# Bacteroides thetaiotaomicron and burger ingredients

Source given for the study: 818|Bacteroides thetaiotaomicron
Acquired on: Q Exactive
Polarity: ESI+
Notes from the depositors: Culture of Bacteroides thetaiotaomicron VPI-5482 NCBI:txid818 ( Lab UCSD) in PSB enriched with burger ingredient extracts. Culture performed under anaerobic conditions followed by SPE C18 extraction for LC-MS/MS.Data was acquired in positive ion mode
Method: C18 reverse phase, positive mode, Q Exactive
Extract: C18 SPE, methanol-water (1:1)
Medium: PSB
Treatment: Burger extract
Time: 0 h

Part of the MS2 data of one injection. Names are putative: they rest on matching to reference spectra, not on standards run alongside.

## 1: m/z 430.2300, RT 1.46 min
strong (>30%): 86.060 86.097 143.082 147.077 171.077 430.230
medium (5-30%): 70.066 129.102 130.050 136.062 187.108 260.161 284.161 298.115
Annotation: Ion C18H32N5O7+, likely [M+H]+ of C18H31N5O7; structure open. Estimated probability 0.99.
Fragment ions: 430.230 = C18H32N5O7+ (precursor); 298.115 = C11H16N5O5+; 284.161 = C13H22N3O4+; 260.161 = C11H22N3O4+; 187.108 = C8H15N2O3+; 171.077 = C7H11N2O3+; 147.077 = C5H11N2O3+; 143.082 = C6H11N2O2+; 136.062 = C5H6N5+; 130.050 = C5H8NO3+; 129.102 = C6H13N2O+; 86.097 = C5H12N+; 86.060 = C4H8NO+; 70.066 = C4H8N+

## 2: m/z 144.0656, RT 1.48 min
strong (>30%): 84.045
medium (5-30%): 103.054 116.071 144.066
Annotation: Ion formula C6H10NO3+; adduct and structure open. Class: Carboxylic acids and derivatives. Estimated probability 1.00.
Fragment ions: 144.066 = C6H10NO3+ (precursor); 116.071 = C5H10NO2+; 84.045 = C4H6NO+

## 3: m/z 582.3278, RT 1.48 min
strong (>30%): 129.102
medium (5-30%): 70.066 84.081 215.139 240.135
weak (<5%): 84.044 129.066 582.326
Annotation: Ion formula C26H44N7O8+; adduct and structure open. Class: Polypeptides. Estimated probability 0.93.
Fragment ions: 582.326 = C26H44N7O8+ (precursor); 240.135 = C11H18N3O3+; 215.139 = C10H19N2O3+; 129.102 = C6H13N2O+; 129.066 = C5H9N2O2+; 84.081 = C5H10N+; 70.066 = C4H8N+

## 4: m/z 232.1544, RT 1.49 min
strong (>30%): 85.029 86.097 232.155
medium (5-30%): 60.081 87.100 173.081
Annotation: Fragments are those of a acylcarnitine. Mass fits CAR 4:0, C11H21NO4, as [M+H]+.
Fragment ions: 232.155 = C11H22NO4+ (precursor); 173.081 = C8H13O4+; 86.097 = C5H12N+; 85.029 = C4H5O2+; 60.081 = C3H10N+

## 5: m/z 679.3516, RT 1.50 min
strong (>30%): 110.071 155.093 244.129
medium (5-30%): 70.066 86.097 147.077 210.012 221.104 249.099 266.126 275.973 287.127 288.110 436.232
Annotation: Ion C29H47N10O9+, likely [M+H]+ of C29H46N10O9; structure open. Class: Polypeptides. Estimated probability 0.97.
Chance of each structure for C29H46N10O9 [M+H]+: CC(C)CC(NC(=O)CNC(=O)C(CCC(N)=O)NC(=O)C(N)Cc1cnc[nH]1)C(=O)N1CCCC1C(=O)NC(CCC(N)=O)C(=O)O 0.30; CCC(C)C(NC(=O)CNC(=O)C(CCC(N)=O)NC(=O)C(N)Cc1cnc[nH]1)C(=O)N1CCCC1C(=O)NC(CCC(N)=O)C(=O)O (in silico) 0.05; something else 0.65
Fragment ions: 288.110 = C13H14N5O3+; 266.126 = C11H16N5O3+; 249.099 = C11H13N4O3+; 244.129 = C10H18N3O4+; 221.104 = C10H13N4O2+; 155.093 = C6H11N4O+; 147.077 = C5H11N2O3+; 110.071 = C5H8N3+; 86.097 = C5H12N+; 70.066 = C4H8N+

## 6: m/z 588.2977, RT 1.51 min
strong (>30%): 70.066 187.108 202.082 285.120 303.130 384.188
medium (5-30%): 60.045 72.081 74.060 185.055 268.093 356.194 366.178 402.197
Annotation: Ion C24H42N7O10+, likely [M+H]+ of C24H41N7O10; structure open. Class: Carboxylic acids and derivatives. Estimated probability 0.98.
Fragment ions: 402.197 = C16H28N5O7+; 356.194 = C15H26N5O5+; 303.130 = C11H19N4O6+; 285.120 = C11H17N4O5+; 268.093 = C11H14N3O5+; 202.082 = C7H12N3O4+; 187.108 = C8H15N2O3+; 185.055 = C7H9N2O4+; 74.060 = C3H8NO+; 72.081 = C4H10N+; 70.066 = C4H8N+; 60.045 = C2H6NO+

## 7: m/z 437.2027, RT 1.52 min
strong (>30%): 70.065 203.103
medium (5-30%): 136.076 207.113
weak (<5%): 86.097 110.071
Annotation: Ion C20H29N4O7+, likely [M+H]+ of C20H28N4O7; structure open. Class: Polypeptides. Estimated probability 1.00.
Chance of each structure for C20H28N4O7 [M+H]+: CC(NC(=O)C(N)Cc1ccc(O)cc1)C(=O)N1CCCC1C(=O)NC(CO)C(=O)O (in silico) 0.10; CC(N)C(=O)NC(Cc1ccc(O)cc1)C(=O)N1CCCC1C(=O)NC(CO)C(=O)O (in silico) 0.06; something else 0.84
Fragment ions: 207.113 = C11H15N2O2+; 203.103 = C8H15N2O4+; 136.076 = C8H10NO+; 110.071 = C5H8N3+; 86.097 = C5H12N+; 70.065 = C4H8N+

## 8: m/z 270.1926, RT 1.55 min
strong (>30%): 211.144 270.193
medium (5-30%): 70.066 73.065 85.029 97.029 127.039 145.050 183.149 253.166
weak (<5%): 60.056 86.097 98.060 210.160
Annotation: Formula only (level 4): C12H23N5O2, [M+H]+.
Fragment ions: 270.193 = C12H24N5O2+ (precursor); 253.166 = C12H21N4O2+; 211.144 = C11H19N2O2+; 210.160 = C11H20N3O+; 183.149 = C10H19N2O+; 98.060 = C5H8NO+; 97.029 = C5H5O2+; 86.097 = C5H12N+; 85.029 = C4H5O2+; 73.065 = C4H9O+; 70.066 = C4H8N+

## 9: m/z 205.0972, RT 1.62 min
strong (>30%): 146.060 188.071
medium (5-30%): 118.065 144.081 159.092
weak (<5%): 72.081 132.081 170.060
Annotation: Level 2: Tryptophan | C11H12N2O2 | [M+H]+ | NC(Cc1c[nH]c2ccccc12)C(=O)O Ambiguous: O=C(O)CNCc1c[nH]c2ccccc12 fits too. Compound class: Organoheterocyclic compounds > Indoles and derivatives.
Fragment ions: 188.071 = C11H10NO2+; 170.060 = C11H8NO+; 159.092 = C10H11N2+; 146.060 = C9H8NO+; 144.081 = C10H10N+; 132.081 = C9H10N+; 118.065 = C8H8N+

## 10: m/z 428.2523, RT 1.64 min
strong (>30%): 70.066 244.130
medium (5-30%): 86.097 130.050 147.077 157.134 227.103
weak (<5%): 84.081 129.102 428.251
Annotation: Ion C19H34N5O6+, likely [M+H]+ of C19H33N5O6; structure open. Class: Polypeptides. Estimated probability 1.00.
Chance of each structure for C19H33N5O6 [M+H]+: CCC(C)C(NC(=O)C(C)N)C(=O)N1CCCC1C(=O)NC(CCC(N)=O)C(=O)O (in silico) 0.10; CC(C)CC(NC(=O)C(C)N)C(=O)N1CCCC1C(=O)NC(CCC(N)=O)C(=O)O (in silico) 0.07; something else 0.83
Fragment ions: 428.251 = C19H34N5O6+ (precursor); 244.130 = C10H18N3O4+; 227.103 = C10H15N2O4+; 157.134 = C8H17N2O+; 147.077 = C5H11N2O3+; 130.050 = C5H8NO3+; 129.102 = C6H13N2O+; 86.097 = C5H12N+; 70.066 = C4H8N+

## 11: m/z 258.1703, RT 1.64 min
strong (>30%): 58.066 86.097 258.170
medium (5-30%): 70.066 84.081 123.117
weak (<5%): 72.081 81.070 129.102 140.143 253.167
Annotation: Ion C13H24NO4+, likely [M+H]+ of C13H23NO4; structure open. Estimated probability 0.98.
Chance of each structure for C13H23NO4 [M+H]+: 4-oxo-4-(2,2,6,6-tetramethylpiperidin-4-yl)oxybutanoic acid, CC1(C)CC(OC(=O)CCC(=O)O)CC(C)(C)N1 0.49; 4-oxo-4-(1,5,6,6-tetramethylpiperidin-2-yl)oxybutanoic acid, CC1CCC(OC(=O)CCC(=O)O)N(C)C1(C)C 0.04; COC(=O)CC(=O)OC1CC(C)(C)NC(C)(C)C1 0.04; 4-oxo-4-(2,2,3,3-tetramethylpiperidin-1-yl)oxybutanoic acid, CC1(C)CCCN(OC(=O)CCC(=O)O)C1(C)C 0.04; something else 0.39
Fragment ions: 258.170 = C13H24NO4+ (precursor); 140.143 = C9H18N+; 123.117 = C9H15+; 86.097 = C5H12N+; 84.081 = C5H10N+; 81.070 = C6H9+; 72.081 = C4H10N+; 70.066 = C4H8N+; 58.066 = C3H8N+

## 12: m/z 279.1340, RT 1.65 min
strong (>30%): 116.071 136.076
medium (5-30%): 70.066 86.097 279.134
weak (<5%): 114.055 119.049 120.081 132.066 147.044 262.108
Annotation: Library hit: tyrosyl-proline; C14H18N2O4; [M+H]+; C1CCN(C(=O)C(N)Cc2ccc(O)cc2)C1C(=O)O. Class: Organic acids and derivatives / Carboxylic acids and derivatives.
Fragment ions: 279.134 = C14H19N2O4+ (precursor); 262.108 = C14H16NO4+; 147.044 = C9H7O2+; 136.076 = C8H10NO+ tyrosine immonium; 120.081 = C8H10N+ phenylalanine immonium; 119.049 = C8H7O+; 116.071 = C5H10NO2+; 114.055 = C5H8NO2+; 86.097 = C5H12N+; 70.066 = C4H8N+ pyrrolinium (proline/pyrrolidine immonium)

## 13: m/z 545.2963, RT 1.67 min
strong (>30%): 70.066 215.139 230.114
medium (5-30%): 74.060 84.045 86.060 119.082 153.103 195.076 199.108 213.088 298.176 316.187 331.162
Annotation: Ion C23H41N6O9+, likely [M+H]+ of C23H40N6O9; structure open. Class: Polypeptides. Estimated probability 0.97.
Fragment ions: 331.162 = C13H23N4O6+; 316.187 = C14H26N3O5+; 298.176 = C14H24N3O4+; 230.114 = C9H16N3O4+; 215.139 = C10H19N2O3+; 199.108 = C9H15N2O3+; 195.076 = C9H11N2O3+; 153.103 = C8H13N2O+; 119.082 = C4H11N2O2+; 86.060 = C4H8NO+; 84.045 = C4H6NO+; 74.060 = C3H8NO+; 70.066 = C4H8N+

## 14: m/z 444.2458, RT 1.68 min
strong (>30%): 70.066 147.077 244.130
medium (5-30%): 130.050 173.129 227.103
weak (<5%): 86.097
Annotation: Ion C19H34N5O7+, likely [M+H]+ of C19H33N5O7; structure open. Estimated probability 0.97.
Fragment ions: 244.130 = C10H18N3O4+; 227.103 = C10H15N2O4+; 173.129 = C8H17N2O2+; 147.077 = C5H11N2O3+; 130.050 = C5H8NO3+; 86.097 = C5H12N+; 70.066 = C4H8N+

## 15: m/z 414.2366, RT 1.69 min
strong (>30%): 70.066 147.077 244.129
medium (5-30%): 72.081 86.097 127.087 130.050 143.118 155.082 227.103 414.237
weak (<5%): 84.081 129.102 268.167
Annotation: Ion C18H32N5O6+, likely [M+H]+ of C18H31N5O6; structure open. Class: Polypeptides. Estimated probability 0.99.
Chance of each structure for C18H31N5O6 [M+H]+: CC(C)CC(NC(=O)CN)C(=O)N1CCCC1C(=O)NC(CCC(N)=O)C(=O)O (in silico) 0.06; CCC(C)C(NC(=O)CN)C(=O)N1CCCC1C(=O)NC(CCC(N)=O)C(=O)O (in silico) 0.05; something else 0.89
Fragment ions: 414.237 = C18H32N5O6+ (precursor); 244.129 = C10H18N3O4+; 227.103 = C10H15N2O4+; 155.082 = C7H11N2O2+; 147.077 = C5H11N2O3+; 143.118 = C7H15N2O+; 130.050 = C5H8NO3+; 127.087 = C6H11N2O+; 86.097 = C5H12N+; 72.081 = C4H10N+; 70.066 = C4H8N+

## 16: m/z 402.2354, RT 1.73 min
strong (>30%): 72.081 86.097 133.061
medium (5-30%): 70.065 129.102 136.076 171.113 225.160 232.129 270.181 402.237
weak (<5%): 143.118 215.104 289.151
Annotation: Ion C17H32N5O6+, likely [M+H]+ of C17H31N5O6; structure open. Class: Polypeptides. Estimated probability 1.00.
Chance of each structure for C17H31N5O6 [M+H]+: CCC(C)C(N)C(=O)NCC(=O)NC(C(=O)NC(CC(N)=O)C(=O)O)C(C)C (in silico) 0.10; CC(C)CC(N)C(=O)NCC(=O)NC(C(=O)NC(CC(N)=O)C(=O)O)C(C)C (in silico) 0.06; something else 0.84
Fragment ions: 402.237 = C17H32N5O6+ (precursor); 289.151 = C11H21N4O5+; 270.181 = C13H24N3O3+; 232.129 = C9H18N3O4+; 225.160 = C12H21N2O2+; 215.104 = C9H15N2O4+; 171.113 = C8H15N2O2+; 143.118 = C7H15N2O+; 136.076 = C8H10NO+; 133.061 = C4H9N2O3+; 129.102 = C6H13N2O+; 86.097 = C5H12N+; 72.081 = C4H10N+; 70.065 = C4H8N+

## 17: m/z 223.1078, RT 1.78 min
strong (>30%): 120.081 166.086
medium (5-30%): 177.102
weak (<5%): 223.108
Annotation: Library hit: Glycyl-L-phenylalanine; C11H14N2O3; [M+H]+; NCC(=O)NC(Cc1ccccc1)C(=O)O. Belongs to Organic acids and derivatives > Carboxylic acids and derivatives.
Fragment ions: 223.108 = C11H15N2O3+ (precursor); 177.102 = C10H13N2O+; 166.086 = C9H12NO2+; 120.081 = C8H10N+ phenylalanine immonium

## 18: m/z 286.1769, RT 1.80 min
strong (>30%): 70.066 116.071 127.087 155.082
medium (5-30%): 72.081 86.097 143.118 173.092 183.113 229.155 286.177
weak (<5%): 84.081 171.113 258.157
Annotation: Ion C13H24N3O4+, likely [M+H]+ of C13H23N3O4; structure open. Estimated probability 0.97.
Chance of each structure for C13H23N3O4 [M+H]+: Gly-Pro-Ile, CCC(C)C(NC(=O)C1CCCN1C(=O)CN)C(=O)O 0.15; Gly-Pro-Leu, CC(C)CC(NC(=O)C1CCCN1C(=O)CN)C(=O)O 0.10; something else 0.75
Fragment ions: 286.177 = C13H24N3O4+ (precursor); 229.155 = C11H21N2O3+; 183.113 = C9H15N2O2+; 173.092 = C7H13N2O3+; 171.113 = C8H15N2O2+; 155.082 = C7H11N2O2+; 143.118 = C7H15N2O+; 127.087 = C6H11N2O+; 116.071 = C5H10NO2+; 86.097 = C5H12N+; 84.081 = C5H10N+; 72.081 = C4H10N+; 70.066 = C4H8N+

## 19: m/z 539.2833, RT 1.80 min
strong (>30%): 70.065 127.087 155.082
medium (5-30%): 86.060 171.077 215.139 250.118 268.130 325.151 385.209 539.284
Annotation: Ion C24H39N6O8+, likely [M+H]+ of C24H38N6O8; structure open. Class: Polypeptides. Estimated probability 0.99.
Chance of each structure for C24H38N6O8 [M+H]+: CC(C)C(NC(=O)C1CCCN1C(=O)CNC(=O)C1CC(O)CN1C(=O)C1CCCN1C(=O)CN)C(=O)O (in silico) 0.15; something else 0.85
Fragment ions: 539.284 = C24H39N6O8+ (precursor); 385.209 = C17H29N4O6+; 325.151 = C14H21N4O5+; 268.130 = C12H18N3O4+; 250.118 = C12H16N3O3+; 215.139 = C10H19N2O3+; 171.077 = C7H11N2O3+; 155.082 = C7H11N2O2+; 127.087 = C6H11N2O+; 86.060 = C4H8NO+; 70.065 = C4H8N+

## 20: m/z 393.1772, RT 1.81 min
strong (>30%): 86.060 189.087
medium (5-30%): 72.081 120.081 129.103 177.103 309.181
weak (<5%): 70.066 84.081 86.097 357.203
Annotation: Ion C18H25N4O6+, likely [M+H]+ of C18H24N4O6; structure open. Class: Carboxylic acids and derivatives. Estimated probability 0.98.
Chance of each structure for C18H24N4O6 [M+H]+: NCC(=O)NC(Cc1ccccc1)C(=O)N1CC(O)CC1C(=O)NCC(=O)O (in silico) 0.22; something else 0.78
Fragment ions: 309.181 = C16H25N2O4+; 189.087 = C7H13N2O4+; 177.103 = C10H13N2O+; 129.103 = C6H13N2O+; 120.081 = C8H10N+; 86.060 = C4H8NO+; 84.081 = C5H10N+; 72.081 = C4H10N+; 70.066 = C4H8N+

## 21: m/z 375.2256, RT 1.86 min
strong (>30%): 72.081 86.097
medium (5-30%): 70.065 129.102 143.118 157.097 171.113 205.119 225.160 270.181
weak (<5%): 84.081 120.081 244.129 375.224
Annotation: Ion formula C16H31N4O6+; adduct and structure open. Estimated probability 0.90.
Fragment ions: 375.224 = C16H31N4O6+ (precursor); 270.181 = C13H24N3O3+; 225.160 = C12H21N2O2+; 205.119 = C8H17N2O4+; 171.113 = C8H15N2O2+; 157.097 = C7H13N2O2+; 143.118 = C7H15N2O+; 129.102 = C6H13N2O+; 120.081 = C8H10N+; 86.097 = C5H12N+; 72.081 = C4H10N+; 70.065 = C4H8N+

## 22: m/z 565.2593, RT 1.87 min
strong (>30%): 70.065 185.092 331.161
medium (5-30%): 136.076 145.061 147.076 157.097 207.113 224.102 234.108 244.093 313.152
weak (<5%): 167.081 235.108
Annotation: Ion C25H37N6O9+, likely [M+H]+ of C25H36N6O9; structure open. Class: Polypeptides. Estimated probability 1.00.
Chance of each structure for C25H36N6O9 [M+H]+: CC(N)C(=O)NC(Cc1ccc(O)cc1)C(=O)N1CCCC1C(=O)NC(CO)C(=O)NCC(=O)NC(C)C(=O)O (in silico) 0.17; something else 0.83
Fragment ions: 331.161 = C13H23N4O6+; 313.152 = C13H21N4O5+; 244.093 = C9H14N3O5+; 235.108 = C12H15N2O3+; 234.108 = C8H16N3O5+; 224.102 = C10H14N3O3+; 207.113 = C11H15N2O2+; 185.092 = C8H13N2O3+; 167.081 = C8H11N2O2+; 157.097 = C7H13N2O2+; 147.076 = C5H11N2O3+; 145.061 = C5H9N2O3+; 136.076 = C8H10NO+; 70.065 = C4H8N+

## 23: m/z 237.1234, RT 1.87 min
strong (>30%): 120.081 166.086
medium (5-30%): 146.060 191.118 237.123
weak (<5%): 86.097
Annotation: Ion C12H17N2O3+, likely [M+H]+ of C12H16N2O3; structure open. Class: Carboxylic acids and derivatives. Estimated probability 0.98.
Chance of each structure for C12H16N2O3 [M+H]+: Ala-phe, CC(N)C(=O)NC(Cc1ccccc1)C(=O)O 0.30; something else 0.70
Fragment ions: 237.123 = C12H17N2O3+ (precursor); 191.118 = C11H15N2O+; 166.086 = C9H12NO2+; 146.060 = C9H8NO+; 120.081 = C8H10N+

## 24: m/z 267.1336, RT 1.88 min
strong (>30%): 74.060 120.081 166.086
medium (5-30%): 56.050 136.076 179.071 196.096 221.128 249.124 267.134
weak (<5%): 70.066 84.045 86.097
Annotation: Putatively H-Thr-Phe-OH (C13H18N2O4, [M+H]+): CC(O)C(N)C(=O)NC(Cc1ccccc1)C(=O)O. (Organic acids and derivatives > Carboxylic acids and derivatives).
Fragment ions: 267.134 = C13H19N2O4+ (precursor); 249.124 = C13H17N2O3+; 221.128 = C12H17N2O2+; 166.086 = C9H12NO2+; 136.076 = C8H10NO+; 120.081 = C8H10N+ phenylalanine immonium; 86.097 = C5H12N+; 84.045 = C4H6NO+; 74.060 = C3H8NO+; 70.066 = C4H8N+; 56.050 = C3H6N+

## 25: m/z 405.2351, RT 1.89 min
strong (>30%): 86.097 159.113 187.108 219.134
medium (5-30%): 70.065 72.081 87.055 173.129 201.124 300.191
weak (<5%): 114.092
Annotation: Ion C17H33N4O7+, likely [M+H]+ of C17H32N4O7; structure open. Class: Polypeptides. Estimated probability 1.00.
Chance of each structure for C17H32N4O7 [M+H]+: CC(C)CC(NC(=O)C(NC(=O)C(N)CO)C(C)C)C(=O)NC(CO)C(=O)O 0.44; CCC(C)C(NC(=O)C(NC(=O)C(N)CO)C(C)C)C(=O)NC(CO)C(=O)O (in silico) 0.04; something else 0.52
Fragment ions: 300.191 = C14H26N3O4+; 219.134 = C9H19N2O4+; 201.124 = C9H17N2O3+; 187.108 = C8H15N2O3+; 173.129 = C8H17N2O2+; 159.113 = C7H15N2O2+; 114.092 = C6H12NO+; 87.055 = C3H7N2O+; 86.097 = C5H12N+; 72.081 = C4H10N+; 70.065 = C4H8N+

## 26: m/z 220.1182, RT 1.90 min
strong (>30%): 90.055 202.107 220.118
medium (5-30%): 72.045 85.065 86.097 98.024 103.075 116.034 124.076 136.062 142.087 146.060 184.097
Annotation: Putatively pantothenic acid (C9H17NO5, [M+H]+): CC(C)(CO)C(O)C(=O)NCCC(=O)O. (Organic oxygen compounds > Organooxygen compounds).
Fragment ions: 220.118 = C9H18NO5+ (precursor); 202.107 = C9H16NO4+; 184.097 = C9H14NO3+; 142.087 = C7H12NO2+; 124.076 = C7H10NO+; 116.034 = C4H6NO3+; 103.075 = C5H11O2+; 98.024 = C4H4NO2+; 90.055 = C3H8NO2+; 86.097 = C5H12N+; 85.065 = C5H9O+; 72.045 = C3H6NO+

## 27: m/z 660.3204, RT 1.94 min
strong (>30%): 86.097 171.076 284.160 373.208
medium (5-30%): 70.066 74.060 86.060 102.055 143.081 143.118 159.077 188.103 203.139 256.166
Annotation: Ion C27H46N7O12+, likely [M+H]+ of C27H45N7O12; structure open. Estimated probability 0.99.
Fragment ions: 284.160 = C13H22N3O4+; 256.166 = C12H22N3O3+; 203.139 = C9H19N2O3+; 188.103 = C7H14N3O3+; 171.076 = C7H11N2O3+; 159.077 = C6H11N2O3+; 143.118 = C7H15N2O+; 143.081 = C6H11N2O2+; 102.055 = C4H8NO2+; 86.097 = C5H12N+; 86.060 = C4H8NO+; 74.060 = C3H8NO+; 70.066 = C4H8N+

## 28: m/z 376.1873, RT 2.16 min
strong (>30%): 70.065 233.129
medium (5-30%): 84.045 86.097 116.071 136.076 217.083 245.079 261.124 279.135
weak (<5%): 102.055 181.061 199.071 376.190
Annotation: Ion C19H26N3O5+, likely [M+H]+ of C19H25N3O5; structure open. Estimated probability 0.97.
Chance of each structure for C19H25N3O5 [M+H]+: Pro-Tyr-Pro, O=C(NC(Cc1ccc(O)cc1)C(=O)N1CCCC1C(=O)O)C1CCCN1 0.46; Tyr-Pro-Pro, NC(Cc1ccc(O)cc1)C(=O)N1CCCC1C(=O)N1CCCC1C(=O)O 0.06; something else 0.48
Fragment ions: 376.190 = C19H26N3O5+ (precursor); 279.135 = C14H19N2O4+; 261.124 = C14H17N2O3+; 233.129 = C13H17N2O2+; 217.083 = C8H13N2O5+; 181.061 = C8H9N2O3+; 136.076 = C8H10NO+; 116.071 = C5H10NO2+; 86.097 = C5H12N+; 84.045 = C4H6NO+; 70.065 = C4H8N+

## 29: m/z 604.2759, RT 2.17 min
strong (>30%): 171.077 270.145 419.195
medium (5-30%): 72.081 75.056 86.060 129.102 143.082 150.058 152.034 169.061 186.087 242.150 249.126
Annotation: Ion C24H42N7O9S+, likely [M+H]+ of C24H41N7O9S; structure open. Class: Carboxylic acids and derivatives. Estimated probability 0.98.
Chance of each structure for C24H41N7O9S [M+H]+: CSCCC(NC(=O)C(NC(=O)CNC(=O)C1CC(O)CN1C(=O)C(CCC(N)=O)NC(=O)CN)C(C)C)C(=O)O (in silico) 0.21; something else 0.79
Fragment ions: 419.195 = C17H31N4O6S+; 270.145 = C12H20N3O4+; 242.150 = C11H20N3O3+; 186.087 = C7H12N3O3+; 171.077 = C7H11N2O3+; 169.061 = C7H9N2O3+; 152.034 = C7H6NO3+; 150.058 = C5H12NO2S+; 143.082 = C6H11N2O2+; 129.102 = C6H13N2O+; 86.060 = C4H8NO+; 75.056 = C2H7N2O+; 72.081 = C4H10N+

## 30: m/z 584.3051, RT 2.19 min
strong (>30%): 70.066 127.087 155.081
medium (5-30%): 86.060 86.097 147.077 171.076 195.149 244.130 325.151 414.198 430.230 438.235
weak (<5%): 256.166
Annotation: Ion C25H42N7O9+, likely [M+H]+ of C25H41N7O9; structure open. Class: Polypeptides. Estimated probability 0.99.
Chance of each structure for C25H41N7O9 [M+H]+: CC(C)CC(NC(=O)CNC(=O)C1CC(O)CN1C(=O)C1CCCN1C(=O)CN)C(=O)NC(CCC(N)=O)C(=O)O (in silico) 0.08; CCC(C)C(NC(=O)CNC(=O)C1CC(O)CN1C(=O)C1CCCN1C(=O)CN)C(=O)NC(CCC(N)=O)C(=O)O (in silico) 0.04; something else 0.88
Fragment ions: 438.235 = C20H32N5O6+; 430.230 = C18H32N5O7+; 414.198 = C17H28N5O7+; 325.151 = C14H21N4O5+; 256.166 = C12H22N3O3+; 195.149 = C11H19N2O+; 171.076 = C7H11N2O3+; 155.081 = C7H11N2O2+; 147.077 = C5H11N2O3+; 127.087 = C6H11N2O+; 86.097 = C5H12N+; 86.060 = C4H8NO+; 70.066 = C4H8N+

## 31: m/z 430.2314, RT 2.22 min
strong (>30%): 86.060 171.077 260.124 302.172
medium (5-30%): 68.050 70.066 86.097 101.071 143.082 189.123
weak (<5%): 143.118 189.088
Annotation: Ion C18H32N5O7+, likely [M+H]+ of C18H31N5O7; structure open. Class: Carboxylic acids and derivatives. Estimated probability 0.99.
Fragment ions: 302.172 = C13H24N3O5+; 260.124 = C10H18N3O5+; 189.123 = C8H17N2O3+; 171.077 = C7H11N2O3+; 143.118 = C7H15N2O+; 143.082 = C6H11N2O2+; 101.071 = C4H9N2O+; 86.097 = C5H12N+; 86.060 = C4H8NO+; 70.066 = C4H8N+; 68.050 = C4H6N+

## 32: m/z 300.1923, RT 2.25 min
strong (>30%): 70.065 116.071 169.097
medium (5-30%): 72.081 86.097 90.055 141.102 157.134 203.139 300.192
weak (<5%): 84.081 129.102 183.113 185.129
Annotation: Ion C14H26N3O4+, likely [M+H]+ of C14H25N3O4; structure open. Class: Carboxylic acids and derivatives. Estimated probability 0.98.
Chance of each structure for C14H25N3O4 [M+H]+: Ala-Ile-Pro, CCC(C)C(NC(=O)C(C)N)C(=O)N1CCCC1C(=O)O 0.21; Ala-Leu-Pro, CC(C)CC(NC(=O)C(C)N)C(=O)N1CCCC1C(=O)O 0.07; something else 0.72
Fragment ions: 300.192 = C14H26N3O4+ (precursor); 203.139 = C9H19N2O3+; 185.129 = C9H17N2O2+; 183.113 = C9H15N2O2+; 169.097 = C8H13N2O2+; 157.134 = C8H17N2O+; 141.102 = C7H13N2O+; 116.071 = C5H10NO2+; 90.055 = C3H8NO2+; 86.097 = C5H12N+; 72.081 = C4H10N+; 70.065 = C4H8N+

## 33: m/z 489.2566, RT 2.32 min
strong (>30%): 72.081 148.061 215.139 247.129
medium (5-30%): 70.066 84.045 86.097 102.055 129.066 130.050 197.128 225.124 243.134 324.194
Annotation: Ion C21H37N4O9+, likely [M+H]+ of C21H36N4O9; structure open. Class: Polypeptides. Estimated probability 1.00.
Chance of each structure for C21H36N4O9 [M+H]+: CC(C)CC(NC(=O)C(N)CCC(=O)O)C(=O)NC(C(=O)NC(CCC(=O)O)C(=O)O)C(C)C (in silico) 0.06; CCC(C)C(NC(=O)C(N)CCC(=O)O)C(=O)NC(C(=O)NC(CCC(=O)O)C(=O)O)C(C)C (in silico) 0.04; something else 0.90
Fragment ions: 247.129 = C10H19N2O5+; 243.134 = C11H19N2O4+; 225.124 = C11H17N2O3+; 215.139 = C10H19N2O3+; 197.128 = C10H17N2O2+; 148.061 = C5H10NO4+; 130.050 = C5H8NO3+; 129.066 = C5H9N2O2+; 102.055 = C4H8NO2+; 86.097 = C5H12N+; 84.045 = C4H6NO+; 72.081 = C4H10N+; 70.066 = C4H8N+
